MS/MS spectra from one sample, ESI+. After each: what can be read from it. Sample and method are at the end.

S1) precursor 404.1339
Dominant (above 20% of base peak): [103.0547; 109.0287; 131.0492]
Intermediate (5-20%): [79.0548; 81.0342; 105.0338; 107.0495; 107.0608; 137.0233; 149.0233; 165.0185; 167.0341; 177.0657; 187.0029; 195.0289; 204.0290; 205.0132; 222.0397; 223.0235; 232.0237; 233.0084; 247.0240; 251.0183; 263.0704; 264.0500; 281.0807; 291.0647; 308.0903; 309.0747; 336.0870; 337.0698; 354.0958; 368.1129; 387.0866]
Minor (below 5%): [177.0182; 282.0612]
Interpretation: The ion is C20H22NO8+. Energy setting: 27.5.
Fragment ions: 79.0548 C6H7+ | 81.0342 C5H5O+ | 103.0547 C8H7+ | 105.0338 C7H5O+ | 107.0495 C7H7O+ | 109.0287 C6H5O2+ | 131.0492 C9H7O+ | 137.0233 C7H5O3+ | 149.0233 C8H5O3+ | 165.0185 C8H5O4+ | 167.0341 C8H7O4+ | 177.0182 C9H5O4+ | 195.0289 C9H7O5+ | 204.0290 C10H6NO4+ | 222.0397 C10H8NO5+ | 223.0235 C10H7O6+ | 232.0237 C11H6NO5+ | 247.0240 C12H7O6+ | 251.0183 C11H7O7+ | 263.0704 C17H11O3+ | 264.0500 C12H10NO6+ | 281.0807 C17H13O4+ | 282.0612 C12H12NO7+ | 291.0647 C18H11O4+ | 336.0870 C19H14NO5+ loss of CH8O3 | 368.1129 C20H18NO6+ loss of 2 H2O

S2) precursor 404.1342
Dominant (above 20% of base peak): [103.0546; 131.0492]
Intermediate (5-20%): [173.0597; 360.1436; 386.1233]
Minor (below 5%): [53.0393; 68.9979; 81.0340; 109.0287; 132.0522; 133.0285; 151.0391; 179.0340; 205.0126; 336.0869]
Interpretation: The ion is C20H22NO8+. Energy setting: 27.5.
Fragment ions: 81.0340 C5H5O+ | 103.0546 C8H7+ | 131.0492 C9H7O+ | 173.0597 C11H9O2+ | 360.1436 C19H22NO6+ loss of CO2 | 386.1233 C20H20NO7+ loss of H2O

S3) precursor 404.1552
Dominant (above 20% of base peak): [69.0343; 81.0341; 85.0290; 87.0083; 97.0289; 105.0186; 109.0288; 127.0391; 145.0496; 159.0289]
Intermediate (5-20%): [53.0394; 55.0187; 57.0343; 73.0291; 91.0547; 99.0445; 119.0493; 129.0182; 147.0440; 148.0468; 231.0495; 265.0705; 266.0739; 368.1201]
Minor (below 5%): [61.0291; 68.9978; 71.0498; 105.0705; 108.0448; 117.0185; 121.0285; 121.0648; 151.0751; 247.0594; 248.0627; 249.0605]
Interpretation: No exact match. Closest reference: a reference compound, Cc1cc(OC2OC(COC(=O)CC(=O)O)C(O)C(O)C2O)c(C(C)C)cc1O ([M+NH4]+ 432.1864), shifted by -28.0313 (-C2H4). (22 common, 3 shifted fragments) Formula C17H22O10, [M+NH4]+. The scaffold is a hypothesis. Energy setting: 27.5.
Fragment ions: 53.0394 C4H5+ | 55.0187 C3H3O+ | 57.0343 C3H5O+ | 61.0291 C2H5O2+ | 68.9978 C3HO2+ | 69.0343 C4H5O+ | 71.0498 C4H7O+ | 73.0291 C3H5O2+ | 81.0341 C5H5O+ | 85.0290 C4H5O2+ | 87.0083 C3H3O3+ | 97.0289 C5H5O2+ | 99.0445 C5H7O2+ | 105.0186 C3H5O4+ | 108.0448 C6H6NO+ | 109.0288 C6H5O2+ | 117.0185 C4H5O4+ | 121.0285 C7H5O2+ | 121.0648 C8H9O+ | 127.0391 C6H7O3+ | 129.0182 C5H5O4+ | 145.0496 C6H9O4+ | 159.0289 C6H7O5+ | 231.0495 C9H11O7+

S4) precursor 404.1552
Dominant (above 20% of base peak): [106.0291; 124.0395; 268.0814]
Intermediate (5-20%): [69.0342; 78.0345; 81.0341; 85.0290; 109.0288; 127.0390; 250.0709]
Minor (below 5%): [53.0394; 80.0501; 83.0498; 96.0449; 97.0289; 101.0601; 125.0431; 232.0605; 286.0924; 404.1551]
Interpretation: The ion is C17H26NO10+. Energy setting: 27.5.
Fragment ions: 69.0342 C4H5O+ | 78.0345 C5H4N+ | 81.0341 C5H5O+ | 85.0290 C4H5O2+ | 106.0291 C6H4NO+ | 109.0288 C6H5O2+ | 124.0395 C6H6NO2+ | 127.0390 C6H7O3+ | 268.0814 C12H14NO6+ | 404.1551 C17H26NO10+ (precursor)

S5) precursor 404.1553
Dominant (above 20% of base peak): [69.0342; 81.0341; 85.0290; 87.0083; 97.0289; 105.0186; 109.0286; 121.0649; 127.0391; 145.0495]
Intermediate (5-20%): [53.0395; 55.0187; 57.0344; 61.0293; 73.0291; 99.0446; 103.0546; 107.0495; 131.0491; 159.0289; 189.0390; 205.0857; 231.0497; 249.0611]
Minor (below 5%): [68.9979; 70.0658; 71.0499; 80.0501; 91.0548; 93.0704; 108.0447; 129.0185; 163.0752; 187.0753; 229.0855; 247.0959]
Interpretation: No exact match. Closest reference: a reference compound, Cc1cc(OC2OC(COC(=O)CC(=O)O)C(O)C(O)C2O)c(C(C)C)cc1O ([M+NH4]+ 432.1864), shifted by -28.0313 (-C2H4). (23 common, 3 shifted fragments) That gives C17H22O10 ([M+NH4]+). Treat the relationship as a lead only. Energy setting: 27.5.
Fragment ions: 53.0395 C4H5+ | 55.0187 C3H3O+ | 57.0344 C3H5O+ | 61.0293 C2H5O2+ | 68.9979 C3HO2+ | 69.0342 C4H5O+ | 71.0499 C4H7O+ | 73.0291 C3H5O2+ | 81.0341 C5H5O+ | 85.0290 C4H5O2+ | 87.0083 C3H3O3+ | 97.0289 C5H5O2+ | 99.0446 C5H7O2+ | 105.0186 C3H5O4+ | 108.0447 C6H6NO+ | 109.0286 C6H5O2+ | 121.0649 C8H9O+ | 127.0391 C6H7O3+ | 129.0185 C5H5O4+ | 145.0495 C6H9O4+ | 159.0289 C6H7O5+ | 163.0752 C10H11O2+ | 189.0390 C7H9O6+ | 231.0497 C9H11O7+

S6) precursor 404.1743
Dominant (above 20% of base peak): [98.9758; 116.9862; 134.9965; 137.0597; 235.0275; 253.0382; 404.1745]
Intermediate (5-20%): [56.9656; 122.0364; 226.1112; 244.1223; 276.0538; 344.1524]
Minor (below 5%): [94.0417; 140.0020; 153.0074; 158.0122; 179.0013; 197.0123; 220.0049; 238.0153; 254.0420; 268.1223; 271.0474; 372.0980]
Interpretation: No confident match or formula. Energy setting: 27.5.

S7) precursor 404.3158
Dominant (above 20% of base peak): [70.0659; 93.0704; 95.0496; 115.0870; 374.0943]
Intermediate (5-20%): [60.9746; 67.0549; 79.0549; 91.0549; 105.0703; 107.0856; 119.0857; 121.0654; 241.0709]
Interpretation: The ion is C25H42NO3+. Energy setting: 27.5.
Fragment ions: 67.0549 C5H7+ | 70.0659 C4H8N+ | 79.0549 C6H7+ | 91.0549 C7H7+ | 93.0704 C7H9+ | 95.0496 C6H7O+ | 105.0703 C8H9+ | 107.0856 C8H11+ | 119.0857 C9H11+ | 121.0654 C8H9O+

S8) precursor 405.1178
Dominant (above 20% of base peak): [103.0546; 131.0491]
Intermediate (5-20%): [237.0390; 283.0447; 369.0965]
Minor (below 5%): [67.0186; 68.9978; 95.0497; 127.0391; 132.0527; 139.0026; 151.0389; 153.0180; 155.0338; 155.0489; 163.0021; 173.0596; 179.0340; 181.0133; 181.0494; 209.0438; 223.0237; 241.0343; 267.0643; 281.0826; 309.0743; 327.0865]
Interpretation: C20H21O9+; most likely C20H20O9 as [M+H]+. No structure assigned. Energy setting: 27.5.
Fragment ions: 103.0546 C8H7+ | 131.0491 C9H7O+ | 181.0133 C8H5O5+ | 237.0390 C11H9O6+ | 283.0447 C12H11O8+ | 369.0965 C20H17O7+ loss of 2 H2O

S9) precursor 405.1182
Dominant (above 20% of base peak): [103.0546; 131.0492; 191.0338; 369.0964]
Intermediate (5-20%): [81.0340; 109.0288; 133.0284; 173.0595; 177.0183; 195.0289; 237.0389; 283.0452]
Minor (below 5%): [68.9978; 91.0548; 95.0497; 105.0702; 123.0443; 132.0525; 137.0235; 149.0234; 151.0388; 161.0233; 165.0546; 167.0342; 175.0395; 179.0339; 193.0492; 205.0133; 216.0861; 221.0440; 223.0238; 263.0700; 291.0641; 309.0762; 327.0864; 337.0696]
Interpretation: C20H21O9+; most likely C20H20O9 as [M+H]+. No structure assigned. Energy setting: 27.5.
Fragment ions: 81.0340 C5H5O+ | 103.0546 C8H7+ | 109.0288 C6H5O2+ | 131.0492 C9H7O+ | 133.0284 C8H5O2+ | 173.0595 C11H9O2+ | 177.0183 C9H5O4+ | 191.0338 C10H7O4+ | 195.0289 C9H7O5+ | 237.0389 C11H9O6+ | 283.0452 C12H11O8+ | 309.0762 C18H13O5+ loss of C2H8O4 | 369.0964 C20H17O7+ loss of 2 H2O

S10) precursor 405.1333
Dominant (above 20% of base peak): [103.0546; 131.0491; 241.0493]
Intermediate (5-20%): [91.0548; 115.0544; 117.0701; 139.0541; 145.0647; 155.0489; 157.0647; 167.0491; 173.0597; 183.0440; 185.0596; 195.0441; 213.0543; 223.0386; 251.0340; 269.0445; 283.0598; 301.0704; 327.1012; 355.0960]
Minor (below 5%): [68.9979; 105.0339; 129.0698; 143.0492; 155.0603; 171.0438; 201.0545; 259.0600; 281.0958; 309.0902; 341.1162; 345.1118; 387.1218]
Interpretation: Tentative composition C24H21O6+. Energy setting: 27.5.
Fragment ions: 68.9979 C3HO2+ | 91.0548 C7H7+ | 103.0546 C8H7+ | 115.0544 C9H7+ | 117.0701 C9H9+ | 129.0698 C10H9+ | 131.0491 C9H7O+ | 139.0541 C11H7+ | 145.0647 C10H9O+ | 155.0489 C11H7O+ | 157.0647 C11H9O+ | 167.0491 C12H7O+ | 173.0597 C11H9O2+ | 183.0440 C12H7O2+ | 185.0596 C12H9O2+ | 195.0441 C13H7O2+ | 213.0543 C13H9O3+ | 241.0493 C14H9O4+ | 269.0445 C15H9O5+ | 281.0958 C21H13O+ | 283.0598 C16H11O5+ | 301.0704 C16H13O6+ | 327.1012 C22H15O3+ loss of C2H6O3 | 355.0960 C23H15O4+ loss of CH6O2

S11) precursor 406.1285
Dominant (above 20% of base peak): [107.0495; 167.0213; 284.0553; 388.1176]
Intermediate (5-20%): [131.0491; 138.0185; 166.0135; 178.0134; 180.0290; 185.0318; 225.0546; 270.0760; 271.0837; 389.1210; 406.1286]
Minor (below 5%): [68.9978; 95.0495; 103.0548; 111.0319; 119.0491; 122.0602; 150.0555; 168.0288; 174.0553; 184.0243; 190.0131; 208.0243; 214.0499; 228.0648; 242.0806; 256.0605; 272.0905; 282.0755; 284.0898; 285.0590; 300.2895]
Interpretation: The ion is C23H20NO6+. Energy setting: 27.5.
Fragment ions: 107.0495 C7H7O+ | 131.0491 C9H7O+ | 138.0185 C6H4NO3+ | 166.0135 C7H4NO4+ | 167.0213 C7H5NO4+• | 180.0290 C8H6NO4+ | 184.0243 C7H6NO5+ | 185.0318 C7H7NO5+• | 208.0243 C9H6NO5+ | 225.0546 C14H9O3+ | 242.0806 C14H12NO3+ | 256.0605 C14H10NO4+ | 270.0760 C15H12NO4+ | 271.0837 C15H13NO4+• | 282.0755 C16H12NO4+ | 284.0553 C15H10NO5+ | 388.1176 C23H18NO5+ loss of H2O | 406.1286 C23H20NO6+ (precursor)

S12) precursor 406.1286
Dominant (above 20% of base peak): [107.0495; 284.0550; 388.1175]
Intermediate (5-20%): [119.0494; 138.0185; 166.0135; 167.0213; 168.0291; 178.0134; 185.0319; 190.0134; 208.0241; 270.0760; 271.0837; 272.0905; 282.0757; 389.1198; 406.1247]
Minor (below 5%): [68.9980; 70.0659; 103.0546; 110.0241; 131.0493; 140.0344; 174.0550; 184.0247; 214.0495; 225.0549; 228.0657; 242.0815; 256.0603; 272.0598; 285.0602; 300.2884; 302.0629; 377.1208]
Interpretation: C23H20NO6+; most likely C23H19NO6 as [M+H]+. No structure assigned. Energy setting: 27.5.
Fragment ions: 107.0495 C7H7O+ | 119.0494 C8H7O+ | 131.0493 C9H7O+ | 138.0185 C6H4NO3+ | 166.0135 C7H4NO4+ | 167.0213 C7H5NO4+• | 168.0291 C7H6NO4+ | 208.0241 C9H6NO5+ | 225.0549 C14H9O3+ | 256.0603 C14H10NO4+ | 270.0760 C15H12NO4+ | 271.0837 C15H13NO4+• | 282.0757 C16H12NO4+ | 284.0550 C15H10NO5+ | 388.1175 C23H18NO5+ loss of H2O | 406.1247 C23H20NO6+ (precursor)

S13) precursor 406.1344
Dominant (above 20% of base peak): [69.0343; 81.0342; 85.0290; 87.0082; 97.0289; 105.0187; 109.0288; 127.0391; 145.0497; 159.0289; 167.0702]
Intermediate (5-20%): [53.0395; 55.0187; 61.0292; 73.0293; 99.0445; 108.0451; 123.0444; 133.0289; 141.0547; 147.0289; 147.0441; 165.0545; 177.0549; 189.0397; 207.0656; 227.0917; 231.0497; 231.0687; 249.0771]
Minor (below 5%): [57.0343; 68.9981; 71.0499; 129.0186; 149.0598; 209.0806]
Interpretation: C16H24NO11+; most likely C16H20O11 as [M+NH4]+. No structure assigned. Class: Organooxygen compounds. Energy setting: 27.5.
Fragment ions: 53.0395 C4H5+ | 55.0187 C3H3O+ | 57.0343 C3H5O+ | 61.0292 C2H5O2+ | 68.9981 C3HO2+ | 69.0343 C4H5O+ | 71.0499 C4H7O+ | 73.0293 C3H5O2+ | 81.0342 C5H5O+ | 85.0290 C4H5O2+ | 87.0082 C3H3O3+ | 97.0289 C5H5O2+ | 99.0445 C5H7O2+ | 105.0187 C3H5O4+ | 109.0288 C6H5O2+ | 123.0444 C7H7O2+ | 127.0391 C6H7O3+ | 129.0186 C5H5O4+ | 133.0289 C8H5O2+ | 141.0547 C7H9O3+ | 145.0497 C6H9O4+ | 147.0289 C5H7O5+ | 147.0441 C9H7O2+ | 149.0598 C9H9O2+ | 159.0289 C6H7O5+ | 165.0545 C9H9O3+ | 167.0702 C9H11O3+ | 177.0549 C10H9O3+ | 189.0397 C7H9O6+ | 207.0656 C11H11O4+ | 209.0806 C11H13O4+ | 227.0917 C11H15O5+ | 231.0497 C9H11O7+ | 249.0771 C13H13O5+
Possible structures for C16H20O11 [M+NH4]+ (probability): COc1cc(OC2OC(COC(=O)CC(=O)O)C(O)C(O)C2O)ccc1O (in silico): 13% | not listed: 87%

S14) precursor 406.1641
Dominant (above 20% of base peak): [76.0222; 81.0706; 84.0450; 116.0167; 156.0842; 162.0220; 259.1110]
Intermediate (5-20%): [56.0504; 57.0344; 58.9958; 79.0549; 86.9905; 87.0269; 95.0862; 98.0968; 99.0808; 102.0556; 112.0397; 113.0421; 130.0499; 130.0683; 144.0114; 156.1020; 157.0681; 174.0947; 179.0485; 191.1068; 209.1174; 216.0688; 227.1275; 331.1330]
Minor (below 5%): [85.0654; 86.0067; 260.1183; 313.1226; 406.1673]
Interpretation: C16H28N3O7S+; most likely C16H27N3O7S as [M+H]+. No structure assigned. Class: Carboxylic acids and derivatives. Energy setting: 27.5.
Fragment ions: 56.0504 C3H6N+ | 57.0344 C3H5O+ | 58.9958 C2H3S+ | 76.0222 C2H6NS+ | 79.0549 C6H7+ | 81.0706 C6H9+ | 84.0450 C4H6NO+ | 85.0654 C5H9O+ | 86.0067 C3H4NS+ | 86.9905 C3H3OS+ | 87.0269 C4H7S+ | 95.0862 C7H11+ | 98.0968 C6H12N+ | 99.0808 C6H11O+ | 102.0556 C4H8NO2+ | 112.0397 C5H6NO2+ | 113.0421 C6H9S+ | 116.0167 C4H6NOS+ | 130.0499 C5H8NO3+ | 130.0683 C6H12NS+ | 144.0114 C5H6NO2S+ | 156.0842 C8H14NS+ | 156.1020 C8H14NO2+ | 157.0681 C8H13OS+ | 162.0220 C5H8NO3S+ | 174.0947 C8H16NOS+ | 191.1068 C12H15O2+ | 209.1174 C12H17O3+ | 216.0688 C9H14NO3S+ | 227.1275 C12H19O4+ | 259.1110 C11H19N2O3S+ | 313.1226 C14H21N2O4S+ loss of C2H7NO3 | 331.1330 C14H23N2O5S+ loss of C2H5NO2 | 406.1673 C16H28N3O7S+ (precursor)
Possible structures for C16H27N3O7S [M+H]+ (probability): CCCC(CC=O)SCC(NC(=O)CCC(N)C(=O)O)C(=O)NCC(=O)O: 30% | not listed: 70%

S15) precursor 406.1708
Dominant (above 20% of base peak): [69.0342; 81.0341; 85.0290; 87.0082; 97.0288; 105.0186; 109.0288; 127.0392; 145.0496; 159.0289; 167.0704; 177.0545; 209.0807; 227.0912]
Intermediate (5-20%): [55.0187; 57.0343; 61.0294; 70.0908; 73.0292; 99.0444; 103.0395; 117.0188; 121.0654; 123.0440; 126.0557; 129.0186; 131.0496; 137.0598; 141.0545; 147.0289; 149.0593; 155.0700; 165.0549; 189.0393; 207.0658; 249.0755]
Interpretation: C17H28NO10+; most likely C17H24O10 as [M+NH4]+. No structure assigned. Energy setting: 27.5.
Fragment ions: 55.0187 C3H3O+ | 57.0343 C3H5O+ | 61.0294 C2H5O2+ | 69.0342 C4H5O+ | 73.0292 C3H5O2+ | 81.0341 C5H5O+ | 85.0290 C4H5O2+ | 87.0082 C3H3O3+ | 97.0288 C5H5O2+ | 99.0444 C5H7O2+ | 103.0395 C4H7O3+ | 105.0186 C3H5O4+ | 109.0288 C6H5O2+ | 117.0188 C4H5O4+ | 121.0654 C8H9O+ | 123.0440 C7H7O2+ | 127.0392 C6H7O3+ | 129.0186 C5H5O4+ | 131.0496 C9H7O+ | 137.0598 C8H9O2+ | 141.0545 C7H9O3+ | 145.0496 C6H9O4+ | 147.0289 C5H7O5+ | 149.0593 C9H9O2+ | 155.0700 C8H11O3+ | 159.0289 C6H7O5+ | 165.0549 C9H9O3+ | 167.0704 C9H11O3+ | 177.0545 C10H9O3+ | 189.0393 C7H9O6+ | 207.0658 C11H11O4+ | 209.0807 C11H13O4+ | 227.0912 C11H15O5+

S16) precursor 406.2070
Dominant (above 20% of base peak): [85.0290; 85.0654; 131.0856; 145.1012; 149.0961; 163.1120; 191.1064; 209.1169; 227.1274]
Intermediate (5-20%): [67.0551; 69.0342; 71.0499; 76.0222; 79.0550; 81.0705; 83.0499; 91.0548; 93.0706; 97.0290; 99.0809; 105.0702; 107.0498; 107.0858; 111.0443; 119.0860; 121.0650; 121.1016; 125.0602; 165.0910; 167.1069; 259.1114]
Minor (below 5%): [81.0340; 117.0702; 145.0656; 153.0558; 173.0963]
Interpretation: [M+NH4]+, C18H28O9, O=C(O)CC1CCC(=O)C1CC=CCCOC1OC(CO)C(O)C(O)C1O, 12:4+3O fatty acyl hexoside [level 2] Isomers are not excluded. Belongs to Lipids and lipid-like molecules / Fatty Acyls. Energy setting: 27.5.
Fragment ions: 67.0551 C5H7+ | 69.0342 C4H5O+ | 71.0499 C4H7O+ | 79.0550 C6H7+ | 81.0705 C6H9+ | 83.0499 C5H7O+ | 85.0290 C4H5O2+ | 85.0654 C5H9O+ | 91.0548 C7H7+ | 93.0706 C7H9+ | 99.0809 C6H11O+ | 105.0702 C8H9+ | 107.0498 C7H7O+ | 107.0858 C8H11+ | 111.0443 C6H7O2+ | 117.0702 C9H9+ | 119.0860 C9H11+ | 121.0650 C8H9O+ | 121.1016 C9H13+ | 125.0602 C7H9O2+ | 131.0856 C10H11+ | 145.1012 C11H13+ | 149.0961 C10H13O+ | 163.1120 C11H15O+ | 165.0910 C10H13O2+ | 167.1069 C10H15O2+ | 173.0963 C12H13O+ | 191.1064 C12H15O2+ | 209.1169 C12H17O3+ | 227.1274 C12H19O4+

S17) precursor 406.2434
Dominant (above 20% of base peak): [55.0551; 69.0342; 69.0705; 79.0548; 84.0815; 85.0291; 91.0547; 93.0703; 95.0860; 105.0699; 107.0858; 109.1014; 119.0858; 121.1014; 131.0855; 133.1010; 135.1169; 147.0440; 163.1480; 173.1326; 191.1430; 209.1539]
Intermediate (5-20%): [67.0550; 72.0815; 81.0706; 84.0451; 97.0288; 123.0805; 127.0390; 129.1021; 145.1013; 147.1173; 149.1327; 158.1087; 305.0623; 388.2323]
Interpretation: The ion is C19H36NO8+. Class: Prenol lipids. Energy setting: 27.5.
Fragment ions: 55.0551 C4H7+ | 67.0550 C5H7+ | 69.0342 C4H5O+ | 69.0705 C5H9+ | 79.0548 C6H7+ | 81.0706 C6H9+ | 85.0291 C4H5O2+ | 91.0547 C7H7+ | 93.0703 C7H9+ | 95.0860 C7H11+ | 97.0288 C5H5O2+ | 105.0699 C8H9+ | 107.0858 C8H11+ | 109.1014 C8H13+ | 119.0858 C9H11+ | 121.1014 C9H13+ | 123.0805 C8H11O+ | 127.0390 C6H7O3+ | 131.0855 C10H11+ | 133.1010 C10H13+ | 135.1169 C10H15+ | 145.1013 C11H13+ | 147.0440 C9H7O2+ | 147.1173 C11H15+ | 149.1327 C11H17+ | 158.1087 C12H14+• | 163.1480 C12H19+ | 173.1326 C13H17+ | 191.1430 C13H19O+ | 209.1539 C13H21O2+ | 388.2323 C19H34NO7+ loss of H2O

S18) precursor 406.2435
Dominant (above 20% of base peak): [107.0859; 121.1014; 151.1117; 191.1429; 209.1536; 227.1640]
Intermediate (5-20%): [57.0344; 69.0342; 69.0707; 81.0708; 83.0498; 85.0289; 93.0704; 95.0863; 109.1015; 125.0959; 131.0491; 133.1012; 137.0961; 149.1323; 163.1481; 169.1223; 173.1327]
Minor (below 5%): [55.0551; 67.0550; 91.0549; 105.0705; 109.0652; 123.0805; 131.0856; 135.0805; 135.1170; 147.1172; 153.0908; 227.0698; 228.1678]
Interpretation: C19H36NO8+; most likely C19H32O8 as [M+NH4]+. No structure assigned. Energy setting: 27.5.
Fragment ions: 57.0344 C3H5O+ | 69.0342 C4H5O+ | 69.0707 C5H9+ | 81.0708 C6H9+ | 83.0498 C5H7O+ | 85.0289 C4H5O2+ | 93.0704 C7H9+ | 95.0863 C7H11+ | 107.0859 C8H11+ | 109.1015 C8H13+ | 121.1014 C9H13+ | 125.0959 C8H13O+ | 131.0491 C9H7O+ | 133.1012 C10H13+ | 135.0805 C9H11O+ | 135.1170 C10H15+ | 137.0961 C9H13O+ | 149.1323 C11H17+ | 151.1117 C10H15O+ | 163.1481 C12H19+ | 169.1223 C10H17O2+ | 173.1327 C13H17+ | 191.1429 C13H19O+ | 209.1536 C13H21O2+ | 227.1640 C13H23O3+

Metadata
Source given for the study: Scutellaria barbata
Acquired on: Q Exactive
Study: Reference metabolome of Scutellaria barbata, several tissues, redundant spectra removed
